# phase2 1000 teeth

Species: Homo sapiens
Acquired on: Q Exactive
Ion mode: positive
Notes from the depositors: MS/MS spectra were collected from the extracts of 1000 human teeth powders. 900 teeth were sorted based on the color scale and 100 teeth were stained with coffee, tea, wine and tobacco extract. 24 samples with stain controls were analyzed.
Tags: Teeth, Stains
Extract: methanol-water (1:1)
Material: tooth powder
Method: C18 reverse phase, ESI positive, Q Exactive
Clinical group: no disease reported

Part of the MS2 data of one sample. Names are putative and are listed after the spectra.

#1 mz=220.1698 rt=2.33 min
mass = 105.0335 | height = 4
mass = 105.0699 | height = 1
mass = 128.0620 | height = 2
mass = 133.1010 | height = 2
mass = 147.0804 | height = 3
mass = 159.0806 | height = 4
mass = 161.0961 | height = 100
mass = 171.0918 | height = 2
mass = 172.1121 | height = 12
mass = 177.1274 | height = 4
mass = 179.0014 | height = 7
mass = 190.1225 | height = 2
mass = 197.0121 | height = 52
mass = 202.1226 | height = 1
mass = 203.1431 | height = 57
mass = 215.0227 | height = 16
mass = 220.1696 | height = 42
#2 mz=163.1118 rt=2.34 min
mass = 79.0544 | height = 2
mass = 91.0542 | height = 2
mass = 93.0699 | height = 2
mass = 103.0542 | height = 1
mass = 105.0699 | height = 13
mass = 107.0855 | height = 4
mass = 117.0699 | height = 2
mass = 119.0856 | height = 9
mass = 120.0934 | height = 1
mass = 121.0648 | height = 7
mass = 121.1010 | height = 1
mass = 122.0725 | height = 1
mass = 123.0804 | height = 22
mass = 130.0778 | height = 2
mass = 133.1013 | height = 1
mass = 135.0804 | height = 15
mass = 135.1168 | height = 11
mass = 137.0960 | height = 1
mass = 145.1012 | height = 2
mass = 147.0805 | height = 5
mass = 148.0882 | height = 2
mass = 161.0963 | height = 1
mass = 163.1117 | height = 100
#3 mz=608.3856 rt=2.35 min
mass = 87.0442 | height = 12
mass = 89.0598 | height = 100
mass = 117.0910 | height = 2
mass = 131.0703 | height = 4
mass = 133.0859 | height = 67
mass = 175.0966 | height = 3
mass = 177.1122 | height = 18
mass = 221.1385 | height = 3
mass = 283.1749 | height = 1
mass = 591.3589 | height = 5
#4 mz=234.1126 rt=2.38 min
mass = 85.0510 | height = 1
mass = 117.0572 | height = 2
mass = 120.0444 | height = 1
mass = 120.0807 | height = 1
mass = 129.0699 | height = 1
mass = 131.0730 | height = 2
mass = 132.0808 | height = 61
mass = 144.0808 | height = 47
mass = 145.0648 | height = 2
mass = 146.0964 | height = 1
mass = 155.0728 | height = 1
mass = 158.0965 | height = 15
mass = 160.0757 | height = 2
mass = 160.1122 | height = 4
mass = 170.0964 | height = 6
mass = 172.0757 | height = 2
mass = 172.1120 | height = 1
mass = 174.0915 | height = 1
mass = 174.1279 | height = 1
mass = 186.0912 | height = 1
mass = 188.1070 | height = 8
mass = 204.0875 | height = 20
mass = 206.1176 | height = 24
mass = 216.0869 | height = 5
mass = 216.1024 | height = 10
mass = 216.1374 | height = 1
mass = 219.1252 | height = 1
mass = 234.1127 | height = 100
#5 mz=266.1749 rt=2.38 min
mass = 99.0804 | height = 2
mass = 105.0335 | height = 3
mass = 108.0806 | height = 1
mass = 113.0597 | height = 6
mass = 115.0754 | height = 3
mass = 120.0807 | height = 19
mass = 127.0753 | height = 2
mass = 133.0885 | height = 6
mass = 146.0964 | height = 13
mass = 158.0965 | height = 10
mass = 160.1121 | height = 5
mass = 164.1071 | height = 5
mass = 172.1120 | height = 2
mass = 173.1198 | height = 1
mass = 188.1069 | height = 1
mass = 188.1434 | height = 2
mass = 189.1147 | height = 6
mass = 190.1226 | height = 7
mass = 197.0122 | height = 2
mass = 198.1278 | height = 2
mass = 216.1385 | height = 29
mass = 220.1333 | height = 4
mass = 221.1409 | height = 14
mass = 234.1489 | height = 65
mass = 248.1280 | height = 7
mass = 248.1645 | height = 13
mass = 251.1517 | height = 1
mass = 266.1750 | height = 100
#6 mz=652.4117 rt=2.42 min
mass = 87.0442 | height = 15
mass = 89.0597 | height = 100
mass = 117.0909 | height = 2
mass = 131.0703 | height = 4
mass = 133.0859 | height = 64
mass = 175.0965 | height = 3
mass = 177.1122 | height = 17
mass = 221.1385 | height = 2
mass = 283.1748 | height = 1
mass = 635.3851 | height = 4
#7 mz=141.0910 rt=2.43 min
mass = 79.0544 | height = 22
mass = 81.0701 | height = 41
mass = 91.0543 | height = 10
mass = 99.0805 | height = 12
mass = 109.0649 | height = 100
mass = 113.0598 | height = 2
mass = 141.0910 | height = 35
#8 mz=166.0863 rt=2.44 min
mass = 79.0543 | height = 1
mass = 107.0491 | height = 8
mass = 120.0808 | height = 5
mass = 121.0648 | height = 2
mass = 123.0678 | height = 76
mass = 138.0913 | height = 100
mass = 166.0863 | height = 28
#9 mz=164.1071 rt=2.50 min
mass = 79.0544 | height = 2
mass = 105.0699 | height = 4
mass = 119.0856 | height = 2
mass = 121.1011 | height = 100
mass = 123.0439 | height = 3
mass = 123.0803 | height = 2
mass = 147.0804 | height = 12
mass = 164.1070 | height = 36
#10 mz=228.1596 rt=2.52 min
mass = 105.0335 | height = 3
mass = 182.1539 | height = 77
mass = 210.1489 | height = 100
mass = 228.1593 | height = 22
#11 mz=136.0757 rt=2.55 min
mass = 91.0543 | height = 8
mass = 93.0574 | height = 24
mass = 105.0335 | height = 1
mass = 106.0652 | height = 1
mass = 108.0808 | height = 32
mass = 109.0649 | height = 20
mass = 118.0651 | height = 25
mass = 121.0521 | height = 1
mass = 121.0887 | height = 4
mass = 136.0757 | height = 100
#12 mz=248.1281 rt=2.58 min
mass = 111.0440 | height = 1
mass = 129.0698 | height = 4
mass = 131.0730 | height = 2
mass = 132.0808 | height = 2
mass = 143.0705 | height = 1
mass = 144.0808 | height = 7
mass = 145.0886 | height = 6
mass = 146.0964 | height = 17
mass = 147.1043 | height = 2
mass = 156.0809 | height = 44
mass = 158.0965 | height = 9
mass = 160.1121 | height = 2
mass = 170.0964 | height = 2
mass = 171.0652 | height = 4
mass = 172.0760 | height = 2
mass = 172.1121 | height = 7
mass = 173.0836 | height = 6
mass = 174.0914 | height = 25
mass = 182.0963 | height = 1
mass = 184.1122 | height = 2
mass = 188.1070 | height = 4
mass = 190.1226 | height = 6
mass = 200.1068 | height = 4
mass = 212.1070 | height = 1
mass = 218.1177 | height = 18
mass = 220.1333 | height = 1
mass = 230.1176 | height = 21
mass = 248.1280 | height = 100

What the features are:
1 (220.1698): Ion C14H22NO+, likely [M+H]+ of C14H21NO; structure open. Estimated probability 0.92.
Peak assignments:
  105.0335 C7H5O+
  161.0961 C11H13O+ loss of C3H9N
  172.1121 C12H14N+ loss of C2H8O
  177.1274 C12H17O+ loss of C2H5N
  203.1431 C14H19O+ loss of NH3
  220.1696 C14H22NO+ (precursor)
2 (163.1118): Composition C11H15O+; not identified further.
Peak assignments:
  79.0544 C6H7+ loss of C5H8O
  91.0542 C7H7+ loss of C4H8O
  93.0699 C7H9+ loss of C4H6O
  103.0542 C8H7+ loss of C3H8O
  105.0699 C8H9+ loss of C3H6O
  107.0855 C8H11+ loss of C3H4O
  117.0699 C9H9+ loss of C2H6O
  119.0856 C9H11+ loss of C2H4O
  121.0648 C8H9O+ loss of C3H6
  123.0804 C8H11O+ loss of C3H4
  135.0804 C9H11O+ loss of C2H4
  135.1168 C10H15+ loss of CO
  137.0960 C9H13O+ loss of C2H2
  145.1012 C11H13+ loss of H2O
  147.0805 C10H11O+ loss of CH4
  163.1117 C11H15O+ (precursor)
3 (608.3856): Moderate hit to HO-PEG13-OH, C(COCCOCCOCCOCCOCCOCCOCCOCCOCCOCCOCCO)OCCO; C26H54O14 as [M+NH4]+. The formula is firmer than the structure.
Peak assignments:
  87.0442 C4H7O2+
  89.0598 C4H9O2+
  117.0910 C6H13O2+
  133.0859 C6H13O3+
  177.1122 C8H17O4+
  221.1385 C10H21O5+
4 (234.1126): Ion C13H16NO3+, likely [M+H]+ of C13H15NO3; structure open.
Chance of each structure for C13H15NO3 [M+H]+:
  Cc1c(C=O)c2ccccc2n1CC(O)CO (in silico) 0.11
  1-methylspiro[2H-indole-3,4'-oxolane]-2'-carboxylic acid, CN1CC2(COC(C(=O)O)C2)c2ccccc21 0.04
  2'-(hydroxymethyl)-1-methylspiro[indole-3,4'-oxolane]-2-one, CN1C(=O)C2(COC(CO)C2)c2ccccc21 0.03
  not listed 0.82
Peak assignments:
  132.0808 C9H10N+
  144.0808 C10H10N+ loss of C3H6O3
  158.0965 C11H12N+ loss of C2H4O3
  160.1122 C11H14N+ loss of C2H2O3
  170.0964 C12H12N+ loss of CH2O2 + H2O
  188.1070 C12H14NO+ loss of CH2O2
  206.1176 C12H16NO2+ loss of CO
  216.1024 C13H14NO2+ loss of H2O
  234.1127 C13H16NO3+ (precursor)
5 (266.1749): Composition C15H24NO3+; not identified further.
Peak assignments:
  105.0335 C7H5O+
  113.0597 C6H9O2+
  120.0807 C8H10N+
  146.0964 C10H12N+
  160.1121 C11H14N+
  164.1071 C10H14NO+
  190.1226 C12H16NO+ loss of C3H8O2
  216.1385 C14H18NO+ loss of CH6O2
  220.1333 C13H18NO2+ loss of C2H6O
  234.1489 C14H20NO2+ loss of CH4O
  248.1645 C15H22NO2+ loss of H2O
  266.1750 C15H24NO3+ (precursor)
6 (652.4117): Formula C28H58O15, ion [M+NH4]+. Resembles HO-PEG14-OH (OCCOCCOCCOCCOCCOCCOCCOCCOCCOCCOCCOCCOCCOCCO) but not peak for peak; possibly an isomer.
Peak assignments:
  87.0442 C4H7O2+
  89.0597 C4H9O2+
  117.0909 C6H13O2+
  131.0703 C6H11O3+
  133.0859 C6H13O3+
  175.0965 C8H15O4+
  177.1122 C8H17O4+
  221.1385 C10H21O5+
  635.3851 C28H59O15+ loss of NH3
7 (141.0910): Composition C8H13O2+; not identified further. Estimated probability 1.00.
Peak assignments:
  79.0544 C6H7+ loss of C2H6O2
  81.0701 C6H9+ loss of C2H4O2
  91.0543 C7H7+ loss of CH6O2
  99.0805 C6H11O+ loss of C2H2O
  109.0649 C7H9O+ loss of CH4O
  141.0910 C8H13O2+ (precursor)
8 (166.0863): Ion C9H12NO2+, likely [M+H]+ of C9H11NO2; structure open. Estimated probability 0.95.
Peak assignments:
  107.0491 C7H7O+ loss of C2H5NO
  120.0808 C8H10N+ loss of CH2O2
  123.0678 C7H9NO+•
  138.0913 C8H12NO+ loss of CO
  166.0863 C9H12NO2+ (precursor)
9 (164.1071): Composition C10H14NO+; not identified further. Class: Benzene and substituted derivatives. Estimated probability 1.00.
Peak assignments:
  121.1011 C9H13+ loss of HNCO
  147.0804 C10H11O+ loss of NH3
  164.1070 C10H14NO+ (precursor)
10 (228.1596): Ion C12H22NO3+, likely [M+H]+ of C12H21NO3; structure open. Estimated probability 0.90.
Chance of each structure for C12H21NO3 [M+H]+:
  CN(C)C(=O)C1CCC(C)(C(=O)O)C1(C)C 0.27
  not listed 0.73
Peak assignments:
  182.1539 C11H20NO+ loss of CH2O2
  210.1489 C12H20NO2+ loss of H2O
  228.1593 C12H22NO3+ (precursor)
11 (136.0757): Composition C8H10NO+; not identified further. Class: Benzene and substituted derivatives.
Peak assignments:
  91.0543 C7H7+ loss of CH3NO
  93.0574 C6H7N+•
  108.0808 C7H10N+ loss of CO
  109.0649 C7H9O+ loss of HCN
  118.0651 C8H8N+ loss of H2O
  136.0757 C8H10NO+ (precursor)
12 (248.1281): Ion C14H18NO3+, likely [M+H]+ of C14H17NO3; structure open. Estimated probability 0.86.
Peak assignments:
  129.0698 C10H9+
  132.0808 C9H10N+
  144.0808 C10H10N+
  145.0886 C10H11N+•
  146.0964 C10H12N+
  156.0809 C11H10N+ loss of C3H8O3
  158.0965 C11H12N+ loss of C3H6O3
  160.1121 C11H14N+ loss of C3H4O3
  170.0964 C12H12N+ loss of C2H6O3
  172.1121 C12H14N+ loss of C2H4O3
  173.0836 C11H11NO+•
  174.0914 C11H12NO+ loss of C3H6O2
  184.1122 C13H14N+ loss of CH2O2 + H2O
  188.1070 C12H14NO+ loss of C2H4O2
  190.1226 C12H16NO+ loss of C2H2O2
  200.1068 C13H14NO+ loss of CH4O2
  218.1177 C13H16NO2+ loss of CH2O
  230.1176 C14H16NO2+ loss of H2O
  248.1280 C14H18NO3+ (precursor)
